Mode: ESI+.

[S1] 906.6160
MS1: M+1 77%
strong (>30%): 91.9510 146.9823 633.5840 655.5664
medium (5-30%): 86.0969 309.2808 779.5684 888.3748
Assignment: Unknown. RT 902 s. Collision energy 27.5.

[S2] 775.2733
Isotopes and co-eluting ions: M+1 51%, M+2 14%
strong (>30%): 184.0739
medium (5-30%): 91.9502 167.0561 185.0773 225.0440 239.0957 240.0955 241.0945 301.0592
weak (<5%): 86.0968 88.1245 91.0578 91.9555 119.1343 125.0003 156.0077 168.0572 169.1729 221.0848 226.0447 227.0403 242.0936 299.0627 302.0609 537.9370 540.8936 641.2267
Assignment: Not annotated. RT 902 s. Collision energy 27.5.

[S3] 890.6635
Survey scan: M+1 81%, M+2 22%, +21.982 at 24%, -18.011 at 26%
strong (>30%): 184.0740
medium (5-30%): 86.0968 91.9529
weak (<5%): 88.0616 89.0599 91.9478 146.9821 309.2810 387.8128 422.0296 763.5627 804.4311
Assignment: [M+H]+ of PC 44:6, C52H92NO8P. RT 902 s. Collision energy 27.5.

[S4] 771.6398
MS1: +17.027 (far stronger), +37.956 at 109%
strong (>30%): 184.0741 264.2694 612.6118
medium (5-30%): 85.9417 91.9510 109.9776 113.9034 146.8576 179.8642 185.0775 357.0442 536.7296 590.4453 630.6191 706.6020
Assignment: The ion is C44H88N2O6P+. RT 906 s. Collision energy 27.5.

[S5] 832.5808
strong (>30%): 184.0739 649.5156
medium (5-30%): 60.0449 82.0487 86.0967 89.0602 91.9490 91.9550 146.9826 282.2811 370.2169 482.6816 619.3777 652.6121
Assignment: Ion C48H83NO8P+, likely [M+H]+ of C48H82NO8P; structure open. Likely class: Glycerophospholipids. RT 906 s. Collision energy 27.5.

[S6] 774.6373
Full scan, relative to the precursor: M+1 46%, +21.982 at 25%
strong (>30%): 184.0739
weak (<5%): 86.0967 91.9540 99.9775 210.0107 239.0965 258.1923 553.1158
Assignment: ether phosphatidylcholine; PC O-36:1; C44H88NO7P; [M+H]+. RT 908 s. Collision energy 27.5.

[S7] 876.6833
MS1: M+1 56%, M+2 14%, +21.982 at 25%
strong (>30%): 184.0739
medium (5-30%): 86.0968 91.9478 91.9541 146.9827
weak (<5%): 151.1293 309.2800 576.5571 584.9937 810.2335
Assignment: Ion C52H95NO7P+, likely [M+H]+ of C52H94NO7P; structure open. Likely class: Glycerophospholipids. RT 908 s. Collision energy 27.5.

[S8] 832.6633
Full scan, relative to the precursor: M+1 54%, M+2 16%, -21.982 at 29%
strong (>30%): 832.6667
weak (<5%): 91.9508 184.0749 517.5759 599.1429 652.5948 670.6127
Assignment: No annotation. RT 914 s. Collision energy 27.5.

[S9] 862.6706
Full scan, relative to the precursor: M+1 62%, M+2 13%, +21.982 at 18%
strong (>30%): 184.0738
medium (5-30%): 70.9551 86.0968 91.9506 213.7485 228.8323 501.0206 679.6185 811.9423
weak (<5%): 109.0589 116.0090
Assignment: Formula only (level 4): ion C51H93NO7P+; adduct uncertain. RT 915 s. Collision energy 27.5.

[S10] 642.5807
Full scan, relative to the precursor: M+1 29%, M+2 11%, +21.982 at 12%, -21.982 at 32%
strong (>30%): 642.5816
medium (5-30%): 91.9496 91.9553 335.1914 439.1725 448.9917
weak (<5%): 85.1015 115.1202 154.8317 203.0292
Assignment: No confident match or formula. RT 922 s. Collision energy 27.5.

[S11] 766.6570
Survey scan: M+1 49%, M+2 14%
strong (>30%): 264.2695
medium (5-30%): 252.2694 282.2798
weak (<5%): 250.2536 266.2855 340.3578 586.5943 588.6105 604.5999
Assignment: Ion C46H88NO7+, likely [M+H-H2O]+ of C46H89NO8; structure open. Likely class: Sphingolipids. RT 928 s. Collision energy 27.5.

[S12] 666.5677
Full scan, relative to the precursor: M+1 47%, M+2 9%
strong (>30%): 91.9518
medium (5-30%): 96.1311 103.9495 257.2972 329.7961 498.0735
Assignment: No annotation. RT 928 s. Collision energy 27.5.

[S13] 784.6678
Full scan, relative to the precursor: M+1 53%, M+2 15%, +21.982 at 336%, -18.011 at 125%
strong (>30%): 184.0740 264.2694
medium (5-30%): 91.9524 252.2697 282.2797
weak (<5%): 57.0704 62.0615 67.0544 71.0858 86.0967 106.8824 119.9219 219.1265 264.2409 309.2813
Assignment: hexosylceramide; HexCer 18:1;O2/22:0; C46H89NO8; [M+H]+. RT 931 s. Collision energy 27.5.

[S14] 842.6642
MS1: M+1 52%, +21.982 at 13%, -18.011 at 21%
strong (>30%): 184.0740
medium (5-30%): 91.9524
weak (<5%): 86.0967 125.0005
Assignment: Ion C48H93NO8P+, likely [M+H]+ of C48H92NO8P; structure open. Likely class: Glycerophospholipids. RT 940 s. Collision energy 27.5.

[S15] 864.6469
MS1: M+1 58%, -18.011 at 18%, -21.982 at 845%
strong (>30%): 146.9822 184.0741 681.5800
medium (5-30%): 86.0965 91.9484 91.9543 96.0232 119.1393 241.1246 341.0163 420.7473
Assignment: The ion is C48H92NNaO8P+. Another ion of the same compound would help confirm this. RT 944 s. Collision energy 27.5.

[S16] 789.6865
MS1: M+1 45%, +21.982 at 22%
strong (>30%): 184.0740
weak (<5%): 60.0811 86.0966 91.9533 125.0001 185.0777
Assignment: Level 3: SM 40:0;O2 | C45H93N2O6P | [M+H]+. RT 950 s. Collision energy 27.5.

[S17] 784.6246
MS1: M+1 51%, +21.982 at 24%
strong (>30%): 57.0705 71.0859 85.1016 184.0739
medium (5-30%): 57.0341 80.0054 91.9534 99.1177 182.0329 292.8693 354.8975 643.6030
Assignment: The ion is best explained as C45H87NO7P+. RT 950 s. Collision energy 27.5.

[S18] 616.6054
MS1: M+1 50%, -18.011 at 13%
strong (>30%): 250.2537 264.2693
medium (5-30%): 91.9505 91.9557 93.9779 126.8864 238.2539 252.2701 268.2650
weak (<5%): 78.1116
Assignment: Level 3: Cer 41:2;O2 | C41H79NO3 | [M+H-H2O]+. RT 952 s. Collision energy 27.5.

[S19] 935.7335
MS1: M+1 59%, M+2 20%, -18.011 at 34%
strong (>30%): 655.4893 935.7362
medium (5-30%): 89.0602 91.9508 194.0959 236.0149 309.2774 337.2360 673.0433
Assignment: No annotation. RT 953 s. Collision energy 27.5.

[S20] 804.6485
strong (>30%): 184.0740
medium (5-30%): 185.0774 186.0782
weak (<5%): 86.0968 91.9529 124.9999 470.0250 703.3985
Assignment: Ion C45H91NO8P+, likely [M+H]+ of C45H90NO8P; structure open. Likely class: Glycerophospholipids. RT 956 s. Collision energy 27.5.

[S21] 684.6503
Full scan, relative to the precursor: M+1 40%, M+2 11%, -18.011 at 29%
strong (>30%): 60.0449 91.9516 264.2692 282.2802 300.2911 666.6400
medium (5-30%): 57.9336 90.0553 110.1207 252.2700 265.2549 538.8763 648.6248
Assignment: Ion C42H86NO5+, likely [M+H]+ of C42H85NO5; structure open. Likely class: Sphingolipids. RT 960 s. Collision energy 27.5.

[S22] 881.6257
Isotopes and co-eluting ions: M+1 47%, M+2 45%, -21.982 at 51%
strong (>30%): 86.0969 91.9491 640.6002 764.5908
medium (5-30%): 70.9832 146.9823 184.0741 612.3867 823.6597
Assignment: Unassigned. RT 961 s. Collision energy 27.5.

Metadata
Organism or sample type: Mus musculus
Acquired on: Thermo Q Exactive Orbitrap
Sample: treatment: vehicle; material: blood plasma; medium: control diet; chromatography: Reversed phase; Thermo Acclaim C30 (150 x 2.1mm,3um); diet: ctrl
Title: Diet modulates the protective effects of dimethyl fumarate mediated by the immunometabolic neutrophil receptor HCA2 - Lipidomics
